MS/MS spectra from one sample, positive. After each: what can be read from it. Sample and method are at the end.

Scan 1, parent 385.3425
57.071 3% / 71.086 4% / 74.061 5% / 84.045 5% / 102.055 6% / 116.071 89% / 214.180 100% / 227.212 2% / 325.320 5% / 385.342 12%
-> C22H45N2O3+; most likely C22H44N2O3 as [M+H]+. No structure assigned. Class: Organonitrogen compounds. tR 468 s.
Peaks: 74.061 = C3H8NO+ | 84.045 = C4H6NO+ | 102.055 = C4H8NO2+ | 116.071 = C5H10NO2+ | 214.180 = C12H24NO2+ (loss of C10H21NO) | 385.342 = C22H45N2O3+ (precursor)

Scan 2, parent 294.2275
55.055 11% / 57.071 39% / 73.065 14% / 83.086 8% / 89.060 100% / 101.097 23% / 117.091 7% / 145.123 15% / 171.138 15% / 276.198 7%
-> The ion is C14H32NO5+. tR 472 s.
Peaks: 55.055 = C4H7+ | 57.071 = C4H9+ | 73.065 = C4H9O+ | 83.086 = C6H11+ | 89.060 = C4H9O2+ | 101.097 = C6H13O+ (loss of C8H19NO4) | 117.091 = C6H13O2+ (loss of C8H19NO3) | 145.123 = C8H17O2+ (loss of C6H15NO3)
Structure candidates, most likely first: 1-[2-[2-[2-(2-ethenoxyethoxy)ethoxy]ethoxy]ethoxy]butane, C=COCCOCCOCCOCCOCCCC as [M+NH4]+ 0.48 | 2-[2-[2-[2-(2-butoxyethoxy)ethoxy]ethoxy]ethoxy]ethanamine, CCCCOCCOCCOCCOCCOCCN as [M+H]+ 0.06 | not listed 0.46

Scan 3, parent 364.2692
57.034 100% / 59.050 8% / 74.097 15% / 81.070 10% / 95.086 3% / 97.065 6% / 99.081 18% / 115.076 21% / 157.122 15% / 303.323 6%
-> C18H38NO6+; most likely C18H34O6 as [M+NH4]+. No structure assigned. tR 474 s.
Peaks: 57.034 = C3H5O+ | 59.050 = C3H7O+ | 81.070 = C6H9+ | 97.065 = C6H9O+ | 99.081 = C6H11O+ | 115.076 = C6H11O2+ | 157.122 = C9H17O2+

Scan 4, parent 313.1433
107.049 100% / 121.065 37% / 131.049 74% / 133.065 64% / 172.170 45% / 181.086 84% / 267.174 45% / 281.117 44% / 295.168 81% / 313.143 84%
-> The ion is C19H21O4+. tR 475 s.
Peaks: 107.049 = C7H7O+ | 121.065 = C8H9O+ (loss of C11H12O3) | 131.049 = C9H7O+ (loss of C10H14O3) | 133.065 = C9H9O+ (loss of C10H12O3) | 181.086 = C10H13O3+ (loss of C9H8O) | 281.117 = C18H17O3+ (loss of CH4O) | 313.143 = C19H21O4+ (precursor)

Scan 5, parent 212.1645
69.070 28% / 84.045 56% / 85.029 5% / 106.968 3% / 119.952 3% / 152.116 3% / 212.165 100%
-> The ion is C12H22NO2+. tR 476 s.
Peaks: 69.070 = C5H9+ (loss of C7H13NO2) | 84.045 = C4H6NO+ (loss of C8H16O) | 85.029 = C4H5O2+ (loss of C8H17N) | 212.165 = C12H22NO2+ (precursor)

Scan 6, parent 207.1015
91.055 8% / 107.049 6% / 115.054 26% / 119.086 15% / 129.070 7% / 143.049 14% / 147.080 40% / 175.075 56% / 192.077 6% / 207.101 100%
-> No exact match. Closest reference: Sinapyl alcohol, COc1cc(C=CCO)cc(OC)c1O ([M+H-H2O]+ 193.0859), shifted by +14.0157 (+CH2). Ion formula C12H15O3+. Treat the relationship as a lead only. tR 477 s.
Peaks: 91.055 = C7H7+ (loss of C5H8O3) | 115.054 = C9H7+ (loss of C3H8O3) | 119.086 = C9H11+ (loss of C3H4O3) | 129.070 = C10H9+ (loss of C2H6O3) | 143.049 = C10H7O+ (loss of C2H8O2) | 147.080 = C10H11O+ (loss of C2H4O2) | 175.075 = C11H11O2+ (loss of CH4O) | 207.101 = C12H15O3+ (precursor)

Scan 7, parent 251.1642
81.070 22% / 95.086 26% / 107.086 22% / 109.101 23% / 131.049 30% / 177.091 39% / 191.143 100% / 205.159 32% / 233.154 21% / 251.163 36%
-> C15H23O3+; most likely C15H22O3 as [M+H]+. No structure assigned. tR 477 s.
Peaks: 81.070 = C6H9+ (loss of C9H14O3) | 95.086 = C7H11+ (loss of C8H12O3) | 107.086 = C8H11+ (loss of C7H12O3) | 109.101 = C8H13+ (loss of C7H10O3) | 131.049 = C9H7O+ (loss of C6H16O2) | 177.091 = C11H13O2+ (loss of C4H10O) | 191.143 = C13H19O+ (loss of C2H4O2) | 205.159 = C14H21O+ (loss of CH2O2) | 233.154 = C15H21O2+ (loss of H2O) | 251.163 = C15H23O3+ (precursor)

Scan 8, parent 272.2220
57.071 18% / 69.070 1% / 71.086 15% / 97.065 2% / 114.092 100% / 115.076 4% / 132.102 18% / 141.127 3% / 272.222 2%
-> C15H30NO3+; most likely C15H29NO3 as [M+H]+. No structure assigned. Class: Fatty Acyls. tR 478 s.
Peaks: 57.071 = C4H9+ | 71.086 = C5H11+ | 114.092 = C6H12NO+ (loss of C9H18O2) | 132.102 = C6H14NO2+ (loss of C9H16O) | 272.222 = C15H30NO3+ (precursor)
Structure candidates for C15H29NO3 [M+H]+, most likely first: 6-(7-methyloctanoylamino)hexanoic acid, CC(C)CCCCCC(=O)NCCCCCC(=O)O 0.10 | not listed 0.90

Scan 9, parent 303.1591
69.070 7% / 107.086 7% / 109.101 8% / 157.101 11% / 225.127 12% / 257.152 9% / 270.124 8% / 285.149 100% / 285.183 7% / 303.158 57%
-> The ion is C18H23O4+. tR 478 s.
Peaks: 69.070 = C5H9+ | 107.086 = C8H11+ (loss of C10H12O4) | 109.101 = C8H13+ (loss of C10H10O4) | 157.101 = C12H13+ (loss of C6H10O4) | 225.127 = C16H17O+ (loss of C2H6O3) | 285.149 = C18H21O3+ (loss of H2O) | 303.158 = C18H23O4+ (precursor)

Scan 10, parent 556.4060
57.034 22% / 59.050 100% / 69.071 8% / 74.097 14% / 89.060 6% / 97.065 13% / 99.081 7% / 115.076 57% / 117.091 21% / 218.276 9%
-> C27H58NO10+; most likely C27H54O10 as [M+NH4]+. No structure assigned. Class: Organooxygen compounds. tR 481 s.
Peaks: 57.034 = C3H5O+ | 59.050 = C3H7O+ | 69.071 = C5H9+ | 89.060 = C4H9O2+ | 97.065 = C6H9O+ | 99.081 = C6H11O+ | 115.076 = C6H11O2+ | 117.091 = C6H13O2+
Structure candidates for C27H54O10 [M+NH4]+, most likely first: CC(O)COC(C)COC(C)COC(C)COC(C)COC(C)COC(C)COC(C)COCC1CO1 (in silico) 0.11 | CC(CO)OCC(C)OCC(C)OCC(C)OCC(C)OCC(C)OCC(C)OCC(C)OCC1CO1 (in silico) 0.03 | not listed 0.86

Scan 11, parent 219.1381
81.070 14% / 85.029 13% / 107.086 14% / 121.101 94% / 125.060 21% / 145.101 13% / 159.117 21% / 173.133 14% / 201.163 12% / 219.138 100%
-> The ion is C14H19O2+. tR 484 s.
Peaks: 81.070 = C6H9+ (loss of C8H10O2) | 85.029 = C4H5O2+ (loss of C10H14) | 107.086 = C8H11+ (loss of C6H8O2) | 121.101 = C9H13+ (loss of C5H6O2) | 125.060 = C7H9O2+ (loss of C7H10) | 145.101 = C11H13+ (loss of C3H6O2) | 159.117 = C12H15+ (loss of C2H4O2) | 173.133 = C13H17+ (loss of CH2O2) | 219.138 = C14H19O2+ (precursor)

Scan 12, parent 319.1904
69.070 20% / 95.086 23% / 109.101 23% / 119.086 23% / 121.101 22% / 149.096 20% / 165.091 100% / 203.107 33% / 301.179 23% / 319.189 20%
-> C19H27O4+; most likely C19H26O4 as [M+H]+. No structure assigned. tR 484 s.
Peaks: 69.070 = C5H9+ | 95.086 = C7H11+ | 109.101 = C8H13+ | 119.086 = C9H11+ | 121.101 = C9H13+ (loss of C10H14O4) | 149.096 = C10H13O+ (loss of C9H14O3) | 165.091 = C10H13O2+ (loss of C9H14O2) | 203.107 = C13H15O2+ (loss of C6H12O2) | 301.179 = C19H25O3+ (loss of H2O) | 319.189 = C19H27O4+ (precursor)
Structure candidates for C19H26O4 [M+H]+, most likely first: Cc1c(C)c2c(c(C)c1O)C=CC(C)(CCCC(C)C(=O)O)O2 (in silico) 0.12 | not listed 0.88

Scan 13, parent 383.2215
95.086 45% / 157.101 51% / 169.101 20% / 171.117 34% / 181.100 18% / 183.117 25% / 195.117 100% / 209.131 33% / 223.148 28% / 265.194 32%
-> The ion is C24H31O4+. Class: Prenol lipids. tR 487 s.
Peaks: 95.086 = C7H11+ | 157.101 = C12H13+ | 169.101 = C13H13+ | 171.117 = C13H15+ | 183.117 = C14H15+ | 195.117 = C15H15+ (loss of C9H16O4) | 223.148 = C17H19+ (loss of C7H12O4)

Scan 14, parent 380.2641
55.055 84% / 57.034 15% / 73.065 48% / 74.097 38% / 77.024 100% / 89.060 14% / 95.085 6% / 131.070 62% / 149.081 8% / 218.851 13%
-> The ion is C18H38NO7+. tR 489 s.
Peaks: 55.055 = C4H7+ | 57.034 = C3H5O+ | 73.065 = C4H9O+ | 77.024 = C2H5O3+ | 89.060 = C4H9O2+ | 95.085 = C7H11+ | 131.070 = C6H11O3+ | 149.081 = C6H13O4+

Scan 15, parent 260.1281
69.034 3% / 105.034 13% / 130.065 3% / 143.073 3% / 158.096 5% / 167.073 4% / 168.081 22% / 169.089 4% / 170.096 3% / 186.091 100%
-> C15H18NO3+; most likely C15H17NO3 as [M+H]+. No structure assigned. tR 490 s.
Peaks: 105.034 = C7H5O+ (loss of C8H13NO2) | 158.096 = C11H12N+ (loss of C4H6O3) | 168.081 = C12H10N+ (loss of C3H8O3) | 186.091 = C12H12NO+ (loss of C3H6O2)

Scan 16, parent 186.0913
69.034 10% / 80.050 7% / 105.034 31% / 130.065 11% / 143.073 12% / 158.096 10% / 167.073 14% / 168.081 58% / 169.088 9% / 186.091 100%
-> The ion is C12H12NO+. tR 491 s.
Peaks: 69.034 = C4H5O+ (loss of C8H7N) | 80.050 = C5H6N+ (loss of C7H6O) | 105.034 = C7H5O+ (loss of C5H7N) | 130.065 = C9H8N+ (loss of C3H4O) | 143.073 = C10H9N+• | 158.096 = C11H12N+ (loss of CO) | 167.073 = C12H9N+• | 168.081 = C12H10N+ (loss of H2O) | 169.088 = C12H11N+• | 186.091 = C12H12NO+ (precursor)

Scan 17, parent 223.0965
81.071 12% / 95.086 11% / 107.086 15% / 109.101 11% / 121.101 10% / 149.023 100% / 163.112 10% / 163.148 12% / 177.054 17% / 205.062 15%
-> C12H15O4+; most likely C12H14O4 as [M+H]+. No structure assigned. tR 492 s.
Peaks: 81.071 = C6H9+ (loss of C6H6O4) | 95.086 = C7H11+ (loss of C5H4O4) | 107.086 = C8H11+ (loss of C4H4O4) | 109.101 = C8H13+ (loss of C4H2O4) | 121.101 = C9H13+ (loss of C3H2O4) | 149.023 = C8H5O3+ (loss of C4H10O) | 177.054 = C10H9O3+ (loss of C2H6O)
Structure candidates for C12H14O4 [M+H]+, most likely first: Diethyl phthalate, CCOC(=O)c1ccccc1C(=O)OCC 0.26 | Monobutyl phthalate, CCCCOC(=O)c1ccccc1C(=O)O 0.17 | not listed 0.57

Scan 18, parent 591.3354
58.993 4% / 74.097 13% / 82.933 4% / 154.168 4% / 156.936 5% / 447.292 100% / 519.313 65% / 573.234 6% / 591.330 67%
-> Unknown. tR 499 s.

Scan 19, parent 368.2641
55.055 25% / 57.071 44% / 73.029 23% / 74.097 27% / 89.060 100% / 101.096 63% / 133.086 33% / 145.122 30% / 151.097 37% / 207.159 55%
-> The ion is C17H38NO7+. tR 500 s.
Peaks: 55.055 = C4H7+ | 57.071 = C4H9+ | 73.029 = C3H5O2+ | 89.060 = C4H9O2+ | 101.096 = C6H13O+ | 133.086 = C6H13O3+ | 145.122 = C8H17O2+ | 151.097 = C6H15O4+ | 207.159 = C10H23O4+ (loss of C7H15NO3)

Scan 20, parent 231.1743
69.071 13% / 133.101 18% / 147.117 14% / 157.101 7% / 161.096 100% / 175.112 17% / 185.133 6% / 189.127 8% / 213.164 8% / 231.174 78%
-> The ion is C16H23O+. tR 502 s.
Peaks: 69.071 = C5H9+ (loss of C11H14O) | 133.101 = C10H13+ (loss of C6H10O) | 147.117 = C11H15+ (loss of C5H8O) | 157.101 = C12H13+ (loss of C4H10O) | 161.096 = C11H13O+ (loss of C5H10) | 175.112 = C12H15O+ (loss of C4H8) | 185.133 = C14H17+ (loss of C2H6O) | 189.127 = C13H17O+ (loss of C3H6) | 213.164 = C16H21+ (loss of H2O) | 231.174 = C16H23O+ (precursor)

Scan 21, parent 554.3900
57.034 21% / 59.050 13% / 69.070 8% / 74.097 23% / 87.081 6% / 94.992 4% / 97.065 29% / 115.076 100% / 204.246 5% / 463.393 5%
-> The ion is C27H56NO10+. tR 503 s.
Peaks: 57.034 = C3H5O+ | 59.050 = C3H7O+ | 69.070 = C5H9+ | 87.081 = C5H11O+ | 97.065 = C6H9O+ | 115.076 = C6H11O2+

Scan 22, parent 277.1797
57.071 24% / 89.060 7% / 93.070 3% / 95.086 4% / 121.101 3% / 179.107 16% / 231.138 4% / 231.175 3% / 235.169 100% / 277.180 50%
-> The ion is C17H25O3+. tR 504 s.
Peaks: 57.071 = C4H9+ | 179.107 = C11H15O2+ (loss of C6H10O) | 231.138 = C15H19O2+ (loss of C2H6O) | 235.169 = C15H23O2+ (loss of C2H2O) | 277.180 = C17H25O3+ (precursor)

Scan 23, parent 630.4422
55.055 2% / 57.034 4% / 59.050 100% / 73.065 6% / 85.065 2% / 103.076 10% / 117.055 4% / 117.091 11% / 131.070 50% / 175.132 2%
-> C30H64NO12+; most likely C30H60O12 as [M+NH4]+. No structure assigned. tR 504 s.
Peaks: 59.050 = C3H7O+ | 73.065 = C4H9O+ | 103.076 = C5H11O2+ | 117.055 = C5H9O3+ | 117.091 = C6H13O2+ | 131.070 = C6H11O3+
Structure candidates for C30H60O12 [M+NH4]+, most likely first: CC(O)COC(C)COC(C)COC(C)COC(C)COC(C)COC(C)COC(C)COC(C)COC(C)C(=O)O (in silico) 0.11 | CC(O)COC(C)COC(C)COC(C)COC(C)COC(C)COC(C)COC(C)COC(C)COCCC(=O)O 0.04 | not listed 0.85

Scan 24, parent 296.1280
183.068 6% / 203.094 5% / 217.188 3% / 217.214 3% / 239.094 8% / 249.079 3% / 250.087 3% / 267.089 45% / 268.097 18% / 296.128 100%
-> C18H18NO3+; most likely C18H17NO3 as [M+H]+. No structure assigned. tR 505 s.
Peaks: 183.068 = C12H9NO+• | 203.094 = C12H13NO2+• | 239.094 = C15H13NO2+• | 250.087 = C16H12NO2+ (loss of C2H6O) | 267.089 = C16H13NO3+• | 268.097 = C16H14NO3+ (loss of C2H4) | 296.128 = C18H18NO3+ (precursor)

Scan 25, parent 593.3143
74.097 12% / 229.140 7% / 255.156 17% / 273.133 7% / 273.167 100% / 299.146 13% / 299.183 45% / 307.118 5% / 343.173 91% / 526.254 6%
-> Not annotated. tR 505 s.

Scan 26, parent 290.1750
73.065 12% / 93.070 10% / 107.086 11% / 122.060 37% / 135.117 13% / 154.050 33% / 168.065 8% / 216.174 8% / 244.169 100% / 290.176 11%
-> The ion is C17H24NO3+. tR 507 s.
Peaks: 73.065 = C4H9O+ | 93.070 = C7H9+ (loss of C10H15NO3) | 107.086 = C8H11+ (loss of C9H13NO3) | 122.060 = C7H8NO+ (loss of C10H16O2) | 135.117 = C10H15+ (loss of C7H9NO3) | 154.050 = C7H8NO3+ (loss of C10H16) | 168.065 = C8H10NO3+ (loss of C9H14) | 244.169 = C16H22NO+ (loss of CH2O2) | 290.176 = C17H24NO3+ (precursor)

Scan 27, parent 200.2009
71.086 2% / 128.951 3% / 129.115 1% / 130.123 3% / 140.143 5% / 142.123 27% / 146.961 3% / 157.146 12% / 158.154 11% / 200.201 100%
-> C12H26NO+; most likely C12H25NO as [M+H]+. No structure assigned. tR 511 s.
Peaks: 71.086 = C5H11+ (loss of C7H15NO) | 130.123 = C7H16NO+ (loss of C5H10) | 140.143 = C9H18N+ (loss of C3H8O) | 142.123 = C8H16NO+ (loss of C4H10) | 158.154 = C9H20NO+ (loss of C3H6) | 200.201 = C12H26NO+ (precursor)

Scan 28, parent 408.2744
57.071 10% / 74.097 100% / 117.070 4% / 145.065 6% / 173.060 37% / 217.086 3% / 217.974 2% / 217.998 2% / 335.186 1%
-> Unknown. tR 512 s.

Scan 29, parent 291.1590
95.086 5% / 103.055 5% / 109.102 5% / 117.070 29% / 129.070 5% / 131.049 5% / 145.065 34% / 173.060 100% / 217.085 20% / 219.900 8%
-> C17H23O4+; most likely C17H22O4 as [M+H]+. No structure assigned. tR 512 s.
Peaks: 95.086 = C7H11+ (loss of C10H12O4) | 103.055 = C8H7+ (loss of C9H16O4) | 109.102 = C8H13+ (loss of C9H10O4) | 117.070 = C9H9+ (loss of C8H14O4) | 129.070 = C10H9+ (loss of C7H14O4) | 131.049 = C9H7O+ (loss of C8H16O3) | 145.065 = C10H9O+ (loss of C7H14O3) | 173.060 = C11H9O2+ (loss of C6H14O2) | 217.085 = C13H13O3+ (loss of C4H10O)

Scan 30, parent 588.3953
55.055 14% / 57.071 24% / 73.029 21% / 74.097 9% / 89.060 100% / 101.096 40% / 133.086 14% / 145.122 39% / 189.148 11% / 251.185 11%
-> C27H58NO12+; most likely C27H54O12 as [M+NH4]+. No structure assigned. tR 514 s.
Peaks: 55.055 = C4H7+ | 57.071 = C4H9+ | 73.029 = C3H5O2+ | 89.060 = C4H9O2+ | 101.096 = C6H13O+ | 133.086 = C6H13O3+ | 145.122 = C8H17O2+ | 189.148 = C10H21O3+ | 251.185 = C12H27O5+

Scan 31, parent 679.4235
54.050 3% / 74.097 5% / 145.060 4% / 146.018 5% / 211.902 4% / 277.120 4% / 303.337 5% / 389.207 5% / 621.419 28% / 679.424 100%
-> Unassigned. tR 515 s.

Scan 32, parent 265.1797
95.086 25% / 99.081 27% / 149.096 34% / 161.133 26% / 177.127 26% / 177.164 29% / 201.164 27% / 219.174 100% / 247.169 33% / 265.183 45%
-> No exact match. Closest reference: 5-hydroxyculmorin, CC1(C)C(O)CCC2(C)C3C(O)CC2(C)C(O)C31 ([M+H-H2O]+ 237.1849), shifted by +27.9949 (+CO). Ion formula C16H25O3+. The scaffold is a hypothesis. tR 517 s.
Peaks: 95.086 = C7H11+ (loss of C9H14O3) | 99.081 = C6H11O+ (loss of C10H14O2) | 149.096 = C10H13O+ (loss of C6H12O2) | 161.133 = C12H17+ (loss of C4H8O3) | 177.127 = C12H17O+ (loss of C4H8O2) | 177.164 = C13H21+ (loss of C3H4O3) | 201.164 = C15H21+ (loss of CH2O2 + H2O) | 219.174 = C15H23O+ (loss of CH2O2) | 247.169 = C16H23O2+ (loss of H2O) | 265.183 = C16H25O3+ (precursor)

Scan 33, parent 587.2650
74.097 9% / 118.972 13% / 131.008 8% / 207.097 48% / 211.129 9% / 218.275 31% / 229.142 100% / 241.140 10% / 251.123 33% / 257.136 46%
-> No confident match or formula. tR 518 s.

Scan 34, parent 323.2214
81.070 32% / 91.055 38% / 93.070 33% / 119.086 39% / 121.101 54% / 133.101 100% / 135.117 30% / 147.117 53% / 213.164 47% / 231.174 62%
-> Level 3: related to the [M+H]+ ion of 3-HYDROXY-4-(SUCCIN-2-YL)-CARYOLANE delta-LACTONE, CC12CCC3C(CC3(C)C)C3(C1)OC(=O)CC(C(=O)O)C3CC2, with +H2 (+2.0157 Da). So [M+H]+ of C19H30O4. Treat the relationship as a lead only. tR 520 s.
Peaks: 81.070 = C6H9+ | 91.055 = C7H7+ | 93.070 = C7H9+ | 119.086 = C9H11+ | 121.101 = C9H13+ | 133.101 = C10H13+ (loss of C9H18O4) | 135.117 = C10H15+ (loss of C9H16O4) | 147.117 = C11H15+ (loss of C8H16O4)

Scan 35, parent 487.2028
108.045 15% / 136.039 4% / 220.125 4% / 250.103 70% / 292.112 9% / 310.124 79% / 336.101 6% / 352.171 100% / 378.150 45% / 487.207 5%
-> C29H28FN2O4+; most likely C29H27FN2O4 as [M+H]+. No structure assigned. tR 521 s.
Peaks: 136.039 = C7H6NO2+ | 250.103 = C17H13FN+ | 292.112 = C22H14N+ (loss of C7H14FNO4) | 487.207 = C29H28FN2O4+ (precursor)
Structure candidates for C29H27FN2O4 [M+H]+, most likely first: CC(C)c1c(C(=O)Nc2ccc(O)cc2)c(-c2ccccc2)c(-c2ccc(F)cc2)n1CCC(=O)O (in silico) 0.22 | not listed 0.78

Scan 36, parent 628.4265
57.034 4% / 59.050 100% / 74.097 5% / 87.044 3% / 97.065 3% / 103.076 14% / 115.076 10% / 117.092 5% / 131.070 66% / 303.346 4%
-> C30H62NO12+; most likely C30H58O12 as [M+NH4]+. No structure assigned. tR 521 s.
Peaks: 57.034 = C3H5O+ | 59.050 = C3H7O+ | 103.076 = C5H11O2+ | 115.076 = C6H11O2+ | 117.092 = C6H13O2+ | 131.070 = C6H11O3+

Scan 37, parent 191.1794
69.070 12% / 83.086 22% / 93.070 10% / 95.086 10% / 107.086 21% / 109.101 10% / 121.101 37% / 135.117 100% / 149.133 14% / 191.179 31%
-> The ion is C14H23+. tR 522 s.
Peaks: 69.070 = C5H9+ (loss of C9H14) | 83.086 = C6H11+ (loss of C8H12) | 93.070 = C7H9+ (loss of C7H14) | 95.086 = C7H11+ (loss of C7H12) | 107.086 = C8H11+ (loss of C6H12) | 109.101 = C8H13+ (loss of C6H10) | 121.101 = C9H13+ (loss of C5H10) | 135.117 = C10H15+ (loss of C4H8) | 149.133 = C11H17+ (loss of C3H6) | 191.179 = C14H23+ (precursor)

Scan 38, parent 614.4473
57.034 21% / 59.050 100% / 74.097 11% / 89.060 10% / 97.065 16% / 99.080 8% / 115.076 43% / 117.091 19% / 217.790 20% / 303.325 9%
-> C30H64NO11+; most likely C30H60O11 as [M+NH4]+. No structure assigned. Class: Organooxygen compounds. tR 522 s.
Peaks: 57.034 = C3H5O+ | 59.050 = C3H7O+ | 89.060 = C4H9O2+ | 97.065 = C6H9O+ | 99.080 = C6H11O+ | 115.076 = C6H11O2+ | 117.091 = C6H13O2+
Structure candidates for C30H60O11 [M+NH4]+, most likely first: CC(O)COC(C)COC(C)COC(C)COC(C)COC(C)COC(C)COC(C)COC(C)COCC1CO1 (in silico) 0.16 | CC(CO)OCC(C)OCC(C)OCC(C)OCC(C)OCC(C)OCC(C)OCC(C)OCC(C)OCC1CO1 (in silico) 0.06 | not listed 0.78

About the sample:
Source given for the study: environmental samples
Mass spectrometer: Q Exactive HF
Preparation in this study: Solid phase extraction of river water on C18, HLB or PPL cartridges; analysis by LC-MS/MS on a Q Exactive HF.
Material: river water dissolved organic matter
Extract: PPL solid phase extraction
Data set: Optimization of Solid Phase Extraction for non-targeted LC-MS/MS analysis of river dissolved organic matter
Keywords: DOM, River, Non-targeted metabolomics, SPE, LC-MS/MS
